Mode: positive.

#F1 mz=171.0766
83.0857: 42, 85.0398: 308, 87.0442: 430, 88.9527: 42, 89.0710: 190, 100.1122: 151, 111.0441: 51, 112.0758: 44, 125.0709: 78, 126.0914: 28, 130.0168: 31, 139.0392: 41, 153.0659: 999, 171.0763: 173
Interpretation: The ion is C7H11N2O3+. Elutes at 33 s.
Peaks:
- m/z 171.0763 C7H11N2O3+ (precursor)
- m/z 153.0659 C7H9N2O2+ loss of H2O
- m/z 125.0709 C6H9N2O+ loss of CH2O2
- m/z 112.0758 C6H10NO+ loss of CHNO2
- m/z 111.0441 C6H7O2+ loss of CH4N2O
- m/z 89.0710 C3H9N2O+ loss of C4H2O2
- m/z 87.0442 C4H7O2+ loss of C3H4N2O
- m/z 85.0398 C3H5N2O+ loss of C4H6O2
- m/z 83.0857 C6H11+ loss of CN2O3

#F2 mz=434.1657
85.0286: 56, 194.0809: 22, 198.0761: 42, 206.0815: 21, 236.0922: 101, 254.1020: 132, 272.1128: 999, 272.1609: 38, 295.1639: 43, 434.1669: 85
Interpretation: Best ion formula, uncertain: C18H28NO11+. Elutes at 32 s.
Peaks:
- m/z 434.1669 C18H28NO11+ (precursor)
- m/z 272.1128 C12H18NO6+ loss of C6H10O5
- m/z 254.1020 C12H16NO5+ loss of C6H12O6
- m/z 236.0922 C12H14NO4+ loss of C6H14O7
- m/z 198.0761 C9H12NO4+
- m/z 85.0286 C4H5O2+

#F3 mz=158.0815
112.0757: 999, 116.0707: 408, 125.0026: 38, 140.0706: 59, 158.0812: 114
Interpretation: C7H11NO3, seen as [M+H]+; assigned to N-acetylproline, CC(=O)N1CCCC1C(=O)O. Class: Carboxylic acids and derivatives. Elutes at 36 s.
Peaks:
- m/z 158.0812 C7H12NO3+ (precursor)
- m/z 140.0706 C7H10NO2+ loss of H2O
- m/z 116.0707 C5H10NO2+ loss of C2H2O
- m/z 112.0757 C6H10NO+ loss of CH2O2
Possible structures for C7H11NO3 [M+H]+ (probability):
- N-acetylproline, CC(=O)N1CCCC1C(=O)O (92%)
- something else (8%)

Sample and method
Source: Cucumis melo
Instrument: Q Exactive
Study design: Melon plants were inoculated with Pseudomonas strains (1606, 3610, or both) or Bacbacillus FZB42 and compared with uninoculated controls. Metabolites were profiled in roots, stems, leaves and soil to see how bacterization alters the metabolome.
Material: leaf 4
Treatment: Bacillus FZB42
Study: bacterized plants
Keywords: Bacterized plants
